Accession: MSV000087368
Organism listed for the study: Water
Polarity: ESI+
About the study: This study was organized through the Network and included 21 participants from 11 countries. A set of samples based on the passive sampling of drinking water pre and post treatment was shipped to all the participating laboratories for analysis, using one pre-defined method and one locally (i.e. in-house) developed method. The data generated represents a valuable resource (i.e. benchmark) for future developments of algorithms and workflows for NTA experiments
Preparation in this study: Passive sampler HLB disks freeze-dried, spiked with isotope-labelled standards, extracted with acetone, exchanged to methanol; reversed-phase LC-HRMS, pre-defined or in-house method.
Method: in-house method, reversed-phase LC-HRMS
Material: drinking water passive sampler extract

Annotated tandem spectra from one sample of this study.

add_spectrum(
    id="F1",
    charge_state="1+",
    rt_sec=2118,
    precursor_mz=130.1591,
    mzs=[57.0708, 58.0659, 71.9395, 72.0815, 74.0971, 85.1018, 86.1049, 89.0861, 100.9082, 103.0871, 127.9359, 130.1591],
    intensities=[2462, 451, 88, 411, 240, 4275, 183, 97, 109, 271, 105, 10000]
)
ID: The ion is C8H20N+. Likely class: Organonitrogen compounds. Confidence 0.97.
Assigned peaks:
m/z 130.1591 precursor
m/z 85.1018 C6H13+ (loss of C2H7N)
m/z 74.0971 C4H12N+ (loss of C4H8)
m/z 72.0815 C4H10N+ (loss of C4H10)
m/z 58.0659 C3H8N+ (loss of C5H12)
m/z 57.0708 C4H9+ (loss of C4H11N)

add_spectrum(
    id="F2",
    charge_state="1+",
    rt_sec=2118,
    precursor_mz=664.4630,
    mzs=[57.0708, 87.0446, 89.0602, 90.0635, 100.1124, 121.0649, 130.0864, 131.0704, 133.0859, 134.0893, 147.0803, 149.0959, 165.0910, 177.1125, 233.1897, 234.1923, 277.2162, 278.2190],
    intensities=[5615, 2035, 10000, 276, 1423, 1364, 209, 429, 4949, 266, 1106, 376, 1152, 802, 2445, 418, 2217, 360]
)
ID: C34H66NO11+; most likely C34H62O11 as [M+NH4]+. No structure assigned. Confidence 0.97.
Assigned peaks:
m/z 277.2162 C18H29O2+
m/z 233.1897 C16H25O+
m/z 177.1125 C8H17O4+
m/z 165.0910 C10H13O2+
m/z 147.0803 C10H11O+
m/z 133.0859 C6H13O3+
m/z 131.0704 C6H11O3+
m/z 121.0649 C8H9O+
m/z 89.0602 C4H9O2+
m/z 87.0446 C4H7O2+
m/z 57.0708 C4H9+
Candidates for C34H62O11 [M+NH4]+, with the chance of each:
0.48 Oxtoxynol-10, CC(C)(C)CC(C)(C)c1ccc(OCCOCCOCCOCCOCCOCCOCCOCCOCCOCCO)cc1
0.10 CCCCCCCCc1ccc(OCCOCCOCCOCCOCCOCCOCCOCCOCCOCCO)cc1
0.42 other

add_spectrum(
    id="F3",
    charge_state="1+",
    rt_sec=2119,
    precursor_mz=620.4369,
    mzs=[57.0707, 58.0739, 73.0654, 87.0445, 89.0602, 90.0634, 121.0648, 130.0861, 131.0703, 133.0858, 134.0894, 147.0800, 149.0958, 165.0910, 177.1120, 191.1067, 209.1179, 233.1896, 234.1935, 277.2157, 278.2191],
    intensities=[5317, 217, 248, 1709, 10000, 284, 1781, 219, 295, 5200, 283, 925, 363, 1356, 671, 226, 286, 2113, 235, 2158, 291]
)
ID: C32H62NO10+; most likely C32H58O10 as [M+NH4]+. No structure assigned. Confidence 0.98.
Assigned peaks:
m/z 277.2157 C18H29O2+
m/z 233.1896 C16H25O+
m/z 177.1120 C8H17O4+
m/z 165.0910 C10H13O2+
m/z 147.0800 C10H11O+
m/z 133.0858 C6H13O3+
m/z 121.0648 C8H9O+
m/z 89.0602 C4H9O2+
m/z 87.0445 C4H7O2+
m/z 57.0707 C4H9+
Candidates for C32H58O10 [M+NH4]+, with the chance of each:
0.48 Igepal CA, CC(C)(C)CC(C)(C)c1ccc(OCCOCCOCCOCCOCCOCCOCCOCCOCCO)cc1
0.10 CCCCCCCCc1ccc(OCCOCCOCCOCCOCCOCCOCCOCCOCCO)cc1
0.42 other

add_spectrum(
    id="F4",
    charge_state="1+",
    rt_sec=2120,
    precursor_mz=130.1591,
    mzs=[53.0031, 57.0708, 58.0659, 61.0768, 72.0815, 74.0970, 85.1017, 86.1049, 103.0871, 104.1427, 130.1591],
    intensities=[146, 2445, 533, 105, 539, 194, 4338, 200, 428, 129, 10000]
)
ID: The ion is C8H20N+. Confidence 0.97.
Assigned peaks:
m/z 130.1591 precursor
m/z 85.1017 C6H13+ (loss of C2H7N)
m/z 74.0970 C4H12N+ (loss of C4H8)
m/z 72.0815 C4H10N+ (loss of C4H10)
m/z 58.0659 C3H8N+ (loss of C5H12)
m/z 57.0708 C4H9+ (loss of C4H11N)

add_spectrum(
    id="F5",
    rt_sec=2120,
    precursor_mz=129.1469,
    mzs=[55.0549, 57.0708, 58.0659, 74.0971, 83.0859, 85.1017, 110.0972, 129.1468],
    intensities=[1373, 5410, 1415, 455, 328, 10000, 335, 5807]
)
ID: Not annotated.

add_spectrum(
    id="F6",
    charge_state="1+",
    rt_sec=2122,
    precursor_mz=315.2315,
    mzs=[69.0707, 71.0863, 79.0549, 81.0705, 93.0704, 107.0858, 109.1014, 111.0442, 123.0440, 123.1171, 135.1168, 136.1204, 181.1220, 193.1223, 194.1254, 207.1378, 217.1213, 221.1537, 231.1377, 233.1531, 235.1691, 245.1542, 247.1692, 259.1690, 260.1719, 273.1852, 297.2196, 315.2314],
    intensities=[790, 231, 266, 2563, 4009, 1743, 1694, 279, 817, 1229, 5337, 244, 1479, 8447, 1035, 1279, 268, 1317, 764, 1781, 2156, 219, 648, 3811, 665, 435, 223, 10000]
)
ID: C21H31O2+; most likely C21H30O2 as [M+H]+. No structure assigned. Confidence 0.95.
Assigned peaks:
m/z 315.2314 precursor
m/z 273.1852 C18H25O2+ (loss of C3H6)
m/z 259.1690 C17H23O2+ (loss of C4H8)
m/z 247.1692 C16H23O2+ (loss of C5H8)
m/z 235.1691 C15H23O2+ (loss of C6H8)
m/z 233.1531 C15H21O2+ (loss of C6H10)
m/z 231.1377 C15H19O2+ (loss of C6H12)
m/z 221.1537 C14H21O2+ (loss of C7H10)
m/z 207.1378 C13H19O2+
m/z 193.1223 C12H17O2+
m/z 181.1220 C11H17O2+
m/z 135.1168 C10H15+
m/z 123.1171 C9H15+
m/z 123.0440 C7H7O2+
m/z 109.1014 C8H13+
m/z 107.0858 C8H11+
m/z 93.0704 C7H9+
m/z 81.0705 C6H9+
m/z 69.0707 C5H9+
Candidates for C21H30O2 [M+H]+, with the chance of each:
0.21 delta9-Tetrahydrocannabinol, CCCCCc1cc(O)c2c(c1)OC(C)(C)C1CCC(C)=CC21
0.19 Cannabidiol, C=C(C)C1CCC(C)=CC1c1c(O)cc(CCCCC)cc1O
0.04 Isotetrahydrocannabinol, C=C(C)C1CCC2(C)CC1c1c(O)cc(CCCCC)cc1O2
0.04 C=C(C)C1CCC=C(C)C1c1c(O)cc(CCCCC)cc1O
0.04 CC=CC1CCC(C)=CC1c1c(O)cc(CCCCC)cc1O
0.48 other

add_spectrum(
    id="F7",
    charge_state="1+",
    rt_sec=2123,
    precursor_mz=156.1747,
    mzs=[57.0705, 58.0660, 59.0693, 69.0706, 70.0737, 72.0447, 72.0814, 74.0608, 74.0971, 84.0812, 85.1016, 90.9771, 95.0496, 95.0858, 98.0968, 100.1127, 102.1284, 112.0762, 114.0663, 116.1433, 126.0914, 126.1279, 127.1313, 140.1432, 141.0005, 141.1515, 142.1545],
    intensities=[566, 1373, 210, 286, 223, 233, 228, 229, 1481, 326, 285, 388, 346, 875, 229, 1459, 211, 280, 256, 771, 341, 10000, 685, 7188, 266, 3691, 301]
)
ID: The ion is C10H22N+. Confidence 1.00.
Assigned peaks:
m/z 140.1432 C9H18N+ (loss of CH4)
m/z 126.1279 C8H16N+ (loss of C2H6)
m/z 116.1433 C7H18N+ (loss of C3H4)
m/z 100.1127 C6H14N+ (loss of C4H8)
m/z 74.0971 C4H12N+ (loss of C6H10)
m/z 58.0660 C3H8N+ (loss of C7H14)
m/z 57.0705 C4H9+ (loss of C6H13N)
Candidates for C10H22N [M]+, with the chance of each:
0.09 1,1,4,4-tetramethylazepan-1-ium, CC1(C)CCC[N+](C)(C)CC1
0.04 1,1,2,2,3,3-hexamethylpyrrolidin-1-ium, CC1(C)CC[N+](C)(C)C1(C)C
0.87 other

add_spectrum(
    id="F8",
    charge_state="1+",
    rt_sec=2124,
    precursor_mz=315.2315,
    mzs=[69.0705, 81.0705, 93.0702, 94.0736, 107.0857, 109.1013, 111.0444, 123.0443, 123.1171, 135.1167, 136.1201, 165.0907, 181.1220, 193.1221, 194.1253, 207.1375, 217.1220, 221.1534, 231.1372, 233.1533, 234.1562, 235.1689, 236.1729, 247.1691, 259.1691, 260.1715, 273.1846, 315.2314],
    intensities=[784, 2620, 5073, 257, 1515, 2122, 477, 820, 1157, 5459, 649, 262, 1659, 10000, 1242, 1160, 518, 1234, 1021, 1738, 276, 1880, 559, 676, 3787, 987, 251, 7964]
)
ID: C21H31O2+; most likely C21H30O2 as [M+H]+. No structure assigned. Confidence 0.95.
Assigned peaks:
m/z 315.2314 precursor
m/z 259.1691 C17H23O2+ (loss of C4H8)
m/z 247.1691 C16H23O2+ (loss of C5H8)
m/z 235.1689 C15H23O2+ (loss of C6H8)
m/z 233.1533 C15H21O2+ (loss of C6H10)
m/z 231.1372 C15H19O2+ (loss of C6H12)
m/z 221.1534 C14H21O2+ (loss of C7H10)
m/z 217.1220 C14H17O2+ (loss of C7H14)
m/z 207.1375 C13H19O2+
m/z 193.1221 C12H17O2+
m/z 181.1220 C11H17O2+
m/z 135.1167 C10H15+
m/z 123.1171 C9H15+
m/z 123.0443 C7H7O2+
m/z 111.0444 C6H7O2+
m/z 109.1013 C8H13+
m/z 107.0857 C8H11+
m/z 93.0702 C7H9+
m/z 81.0705 C6H9+
m/z 69.0705 C5H9+
Candidates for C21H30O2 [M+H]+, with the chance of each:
0.21 delta9-Tetrahydrocannabinol, CCCCCc1cc(O)c2c(c1)OC(C)(C)C1CCC(C)=CC21
0.19 Cannabidiol, C=C(C)C1CCC(C)=CC1c1c(O)cc(CCCCC)cc1O
0.04 Isotetrahydrocannabinol, C=C(C)C1CCC2(C)CC1c1c(O)cc(CCCCC)cc1O2
0.04 C=C(C)C1CCC=C(C)C1c1c(O)cc(CCCCC)cc1O
0.04 CC=CC1CCC(C)=CC1c1c(O)cc(CCCCC)cc1O
0.48 other

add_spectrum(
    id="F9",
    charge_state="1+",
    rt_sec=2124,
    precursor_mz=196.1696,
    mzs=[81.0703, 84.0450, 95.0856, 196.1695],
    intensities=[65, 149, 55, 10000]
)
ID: The ion is C12H22NO+. Confidence 1.00.
Assigned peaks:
m/z 196.1695 precursor
m/z 95.0856 C7H11+
m/z 84.0450 C4H6NO+
m/z 81.0703 C6H9+

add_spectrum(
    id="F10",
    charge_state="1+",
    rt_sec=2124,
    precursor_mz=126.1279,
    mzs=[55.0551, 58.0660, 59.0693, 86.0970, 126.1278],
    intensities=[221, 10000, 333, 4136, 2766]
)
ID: The ion is C8H16N+. Possibly formed in the source. Confidence 0.97.
Assigned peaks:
m/z 126.1278 precursor
m/z 86.0970 C5H12N+ (loss of C3H4)
m/z 58.0660 C3H8N+ (loss of C5H8)

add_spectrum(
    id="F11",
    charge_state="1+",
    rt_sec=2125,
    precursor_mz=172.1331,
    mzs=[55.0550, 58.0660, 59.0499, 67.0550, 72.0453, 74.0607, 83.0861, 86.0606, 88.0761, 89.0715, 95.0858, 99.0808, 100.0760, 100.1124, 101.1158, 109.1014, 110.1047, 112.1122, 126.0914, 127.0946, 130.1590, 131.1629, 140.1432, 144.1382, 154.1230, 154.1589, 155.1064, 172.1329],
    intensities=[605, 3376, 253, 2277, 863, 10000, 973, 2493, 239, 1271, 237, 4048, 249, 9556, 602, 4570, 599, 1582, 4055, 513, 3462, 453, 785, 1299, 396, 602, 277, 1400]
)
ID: The ion is C9H18NO2+. Confidence 1.00.
Assigned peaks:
m/z 172.1329 precursor
m/z 109.1014 C8H13+ (loss of CH5NO2)
m/z 99.0808 C6H11O+ (loss of C3H7NO)
m/z 83.0861 C6H11+ (loss of C3H7NO2)
m/z 67.0550 C5H7+
m/z 55.0550 C4H7+

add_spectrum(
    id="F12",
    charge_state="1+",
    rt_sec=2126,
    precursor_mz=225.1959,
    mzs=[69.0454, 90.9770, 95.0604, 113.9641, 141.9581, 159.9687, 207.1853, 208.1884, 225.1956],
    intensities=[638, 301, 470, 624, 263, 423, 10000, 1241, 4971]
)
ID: C13H25N2O+; most likely C13H24N2O as [M+H]+. No structure assigned. Confidence 0.94.
Assigned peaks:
m/z 225.1956 precursor
m/z 207.1853 C13H23N2+ (loss of H2O)
m/z 95.0604 C5H7N2+
m/z 69.0454 C3H5N2+
Candidates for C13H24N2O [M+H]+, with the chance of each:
0.36 1-(1H-imidazol-2-yl)decan-1-ol, CCCCCCCCCC(O)c1ncc[nH]1
0.12 1-(1H-imidazol-2-yl)decan-2-ol, CCCCCCCCC(O)Cc1ncc[nH]1
0.04 CCCCCCCCCC(O)c1cnc[nH]1 (in silico)
0.48 other

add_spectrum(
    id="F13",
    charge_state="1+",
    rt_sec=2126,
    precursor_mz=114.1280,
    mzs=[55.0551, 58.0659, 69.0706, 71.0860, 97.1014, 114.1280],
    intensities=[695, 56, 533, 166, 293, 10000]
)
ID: The ion is C7H16N+. Confidence 1.00.
Assigned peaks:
m/z 114.1280 precursor
m/z 97.1014 C7H13+ (loss of NH3)
m/z 71.0860 C5H11+ (loss of C2H5N)
m/z 69.0706 C5H9+ (loss of C2H7N)
m/z 58.0659 C3H8N+ (loss of C4H8)
m/z 55.0551 C4H7+ (loss of C3H9N)

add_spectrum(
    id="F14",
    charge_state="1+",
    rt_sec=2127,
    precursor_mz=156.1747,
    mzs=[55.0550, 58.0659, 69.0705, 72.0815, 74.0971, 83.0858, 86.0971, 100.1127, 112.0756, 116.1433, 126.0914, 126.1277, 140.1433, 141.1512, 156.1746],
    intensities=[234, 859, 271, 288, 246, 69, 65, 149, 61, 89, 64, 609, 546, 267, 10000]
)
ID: The ion is C10H22N+. Confidence 1.00.
Assigned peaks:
m/z 156.1746 precursor
m/z 140.1433 C9H18N+ (loss of CH4)
m/z 126.1277 C8H16N+ (loss of C2H6)
m/z 116.1433 C7H18N+ (loss of C3H4)
m/z 100.1127 C6H14N+ (loss of C4H8)
m/z 86.0971 C5H12N+ (loss of C5H10)
m/z 83.0858 C6H11+ (loss of C4H11N)
m/z 74.0971 C4H12N+ (loss of C6H10)
m/z 72.0815 C4H10N+ (loss of C6H12)
m/z 69.0705 C5H9+ (loss of C5H13N)
m/z 58.0659 C3H8N+ (loss of C7H14)
m/z 55.0550 C4H7+
Candidates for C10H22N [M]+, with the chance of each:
0.10 1,1,4,4-tetramethylazepan-1-ium, CC1(C)CCC[N+](C)(C)CC1
0.04 1,1,2,2,3,3-hexamethylpyrrolidin-1-ium, CC1(C)CC[N+](C)(C)C1(C)C
0.86 other

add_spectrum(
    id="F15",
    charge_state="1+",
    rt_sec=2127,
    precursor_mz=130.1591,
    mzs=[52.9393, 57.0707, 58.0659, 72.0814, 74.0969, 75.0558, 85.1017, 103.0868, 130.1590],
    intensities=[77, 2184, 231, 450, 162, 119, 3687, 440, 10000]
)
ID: The ion is C8H20N+. Confidence 0.97.
Assigned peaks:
m/z 130.1590 precursor
m/z 85.1017 C6H13+ (loss of C2H7N)
m/z 74.0969 C4H12N+ (loss of C4H8)
m/z 72.0814 C4H10N+ (loss of C4H10)
m/z 58.0659 C3H8N+ (loss of C5H12)
m/z 57.0707 C4H9+ (loss of C4H11N)

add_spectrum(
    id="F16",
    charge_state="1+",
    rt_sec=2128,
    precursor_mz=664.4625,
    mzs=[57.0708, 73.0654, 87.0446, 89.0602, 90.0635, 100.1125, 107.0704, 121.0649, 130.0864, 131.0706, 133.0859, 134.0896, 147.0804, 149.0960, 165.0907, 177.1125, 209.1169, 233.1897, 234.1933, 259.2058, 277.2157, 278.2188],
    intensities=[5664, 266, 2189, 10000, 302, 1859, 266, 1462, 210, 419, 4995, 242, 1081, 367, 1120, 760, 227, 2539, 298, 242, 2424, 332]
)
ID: C34H66NO11+; most likely C34H62O11 as [M+NH4]+. No structure assigned. Confidence 0.97.
Assigned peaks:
m/z 277.2157 C18H29O2+
m/z 233.1897 C16H25O+
m/z 177.1125 C8H17O4+
m/z 165.0907 C10H13O2+
m/z 147.0804 C10H11O+
m/z 133.0859 C6H13O3+
m/z 131.0706 C6H11O3+
m/z 121.0649 C8H9O+
m/z 89.0602 C4H9O2+
m/z 87.0446 C4H7O2+
m/z 57.0708 C4H9+
Candidates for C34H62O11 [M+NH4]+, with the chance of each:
0.48 Oxtoxynol-10, CC(C)(C)CC(C)(C)c1ccc(OCCOCCOCCOCCOCCOCCOCCOCCOCCOCCO)cc1
0.10 CCCCCCCCc1ccc(OCCOCCOCCOCCOCCOCCOCCOCCOCCOCCO)cc1
0.42 other

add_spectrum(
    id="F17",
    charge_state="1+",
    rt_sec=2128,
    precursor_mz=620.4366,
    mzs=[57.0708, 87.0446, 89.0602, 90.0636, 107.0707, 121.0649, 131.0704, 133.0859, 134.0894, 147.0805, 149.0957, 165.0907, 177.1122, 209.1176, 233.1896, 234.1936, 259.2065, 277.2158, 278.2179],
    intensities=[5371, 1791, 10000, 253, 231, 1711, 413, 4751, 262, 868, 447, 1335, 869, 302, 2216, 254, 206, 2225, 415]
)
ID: C32H62NO10+; most likely C32H58O10 as [M+NH4]+. No structure assigned. Confidence 0.98.
Assigned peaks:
m/z 277.2158 C18H29O2+
m/z 233.1896 C16H25O+
m/z 177.1122 C8H17O4+
m/z 165.0907 C10H13O2+
m/z 149.0957 C10H13O+
m/z 147.0805 C10H11O+
m/z 133.0859 C6H13O3+
m/z 131.0704 C6H11O3+
m/z 121.0649 C8H9O+
m/z 89.0602 C4H9O2+
m/z 87.0446 C4H7O2+
m/z 57.0708 C4H9+
Candidates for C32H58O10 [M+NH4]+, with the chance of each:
0.48 Igepal CA, CC(C)(C)CC(C)(C)c1ccc(OCCOCCOCCOCCOCCOCCOCCOCCOCCO)cc1
0.10 CCCCCCCCc1ccc(OCCOCCOCCOCCOCCOCCOCCOCCOCCO)cc1
0.42 other

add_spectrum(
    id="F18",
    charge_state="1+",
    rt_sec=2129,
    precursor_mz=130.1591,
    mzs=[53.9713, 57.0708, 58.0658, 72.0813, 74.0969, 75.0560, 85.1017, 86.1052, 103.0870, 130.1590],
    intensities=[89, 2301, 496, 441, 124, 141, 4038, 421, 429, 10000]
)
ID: The ion is C8H20N+. Confidence 0.97.
Assigned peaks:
m/z 130.1590 precursor
m/z 85.1017 C6H13+ (loss of C2H7N)
m/z 72.0813 C4H10N+ (loss of C4H10)
m/z 58.0658 C3H8N+ (loss of C5H12)
m/z 57.0708 C4H9+ (loss of C4H11N)

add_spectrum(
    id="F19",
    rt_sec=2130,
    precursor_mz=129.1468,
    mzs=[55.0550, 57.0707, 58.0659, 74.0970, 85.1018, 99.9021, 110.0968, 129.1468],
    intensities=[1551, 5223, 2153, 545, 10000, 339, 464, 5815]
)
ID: Unassigned.

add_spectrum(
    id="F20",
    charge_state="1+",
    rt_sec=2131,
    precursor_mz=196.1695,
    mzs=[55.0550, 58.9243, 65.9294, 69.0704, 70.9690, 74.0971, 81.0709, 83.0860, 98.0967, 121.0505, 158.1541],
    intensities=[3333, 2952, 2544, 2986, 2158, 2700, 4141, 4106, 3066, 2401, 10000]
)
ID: C12H22NO+; most likely C12H21NO as [M+H]+. No structure assigned. Confidence 0.95.
Assigned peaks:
m/z 158.1541 C9H20NO+ (loss of C3H2)
m/z 98.0967 C6H12N+ (loss of C6H10O)
m/z 83.0860 C6H11+
m/z 81.0709 C6H9+
m/z 74.0971 C4H12N+
m/z 69.0704 C5H9+
m/z 55.0550 C4H7+
Candidates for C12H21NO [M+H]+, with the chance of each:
0.49 Pimeclone, O=C1CCCCC1CN1CCCCC1
0.07 13-oxa-6-azadispiro[4.1.57.25]tetradecane, C1CCC2(CC1)NC1(CCCC1)CO2
0.05 2-(azepan-2-yl)cyclohexan-1-one, O=C1CCCCC1C1CCCCCN1
0.39 other

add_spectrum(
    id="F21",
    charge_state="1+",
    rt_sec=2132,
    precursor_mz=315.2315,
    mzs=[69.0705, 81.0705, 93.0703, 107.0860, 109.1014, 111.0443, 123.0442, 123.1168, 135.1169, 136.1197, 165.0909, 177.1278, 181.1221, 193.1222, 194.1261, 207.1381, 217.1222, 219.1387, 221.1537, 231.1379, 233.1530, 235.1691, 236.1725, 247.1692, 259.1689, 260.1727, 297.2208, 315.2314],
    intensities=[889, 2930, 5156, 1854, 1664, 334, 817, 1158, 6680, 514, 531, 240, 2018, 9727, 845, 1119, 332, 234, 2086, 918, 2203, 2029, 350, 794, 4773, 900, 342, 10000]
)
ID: C21H31O2+; most likely C21H30O2 as [M+H]+. No structure assigned. Confidence 0.95.
Assigned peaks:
m/z 315.2314 precursor
m/z 259.1689 C17H23O2+ (loss of C4H8)
m/z 247.1692 C16H23O2+ (loss of C5H8)
m/z 235.1691 C15H23O2+ (loss of C6H8)
m/z 233.1530 C15H21O2+ (loss of C6H10)
m/z 231.1379 C15H19O2+ (loss of C6H12)
m/z 221.1537 C14H21O2+ (loss of C7H10)
m/z 207.1381 C13H19O2+
m/z 193.1222 C12H17O2+
m/z 181.1221 C11H17O2+
m/z 165.0909 C10H13O2+
m/z 135.1169 C10H15+
m/z 123.1168 C9H15+
m/z 123.0442 C7H7O2+
m/z 109.1014 C8H13+
m/z 107.0860 C8H11+
m/z 93.0703 C7H9+
m/z 81.0705 C6H9+
m/z 69.0705 C5H9+
Candidates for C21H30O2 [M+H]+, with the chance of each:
0.21 delta9-Tetrahydrocannabinol, CCCCCc1cc(O)c2c(c1)OC(C)(C)C1CCC(C)=CC21
0.19 Cannabidiol, C=C(C)C1CCC(C)=CC1c1c(O)cc(CCCCC)cc1O
0.04 Isotetrahydrocannabinol, C=C(C)C1CCC2(C)CC1c1c(O)cc(CCCCC)cc1O2
0.04 C=C(C)C1CCC=C(C)C1c1c(O)cc(CCCCC)cc1O
0.04 CC=CC1CCC(C)=CC1c1c(O)cc(CCCCC)cc1O
0.48 other

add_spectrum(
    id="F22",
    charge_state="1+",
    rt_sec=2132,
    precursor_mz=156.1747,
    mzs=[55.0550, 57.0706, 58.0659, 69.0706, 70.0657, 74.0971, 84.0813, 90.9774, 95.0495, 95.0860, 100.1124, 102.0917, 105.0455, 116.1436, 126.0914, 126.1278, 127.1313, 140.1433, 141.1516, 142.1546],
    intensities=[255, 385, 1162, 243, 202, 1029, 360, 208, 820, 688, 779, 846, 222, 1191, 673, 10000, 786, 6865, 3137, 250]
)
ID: The ion is C10H22N+. Confidence 0.99.
Assigned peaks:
m/z 140.1433 C9H18N+ (loss of CH4)
m/z 126.1278 C8H16N+ (loss of C2H6)
m/z 116.1436 C7H18N+ (loss of C3H4)
m/z 100.1124 C6H14N+ (loss of C4H8)
m/z 74.0971 C4H12N+ (loss of C6H10)
m/z 58.0659 C3H8N+ (loss of C7H14)
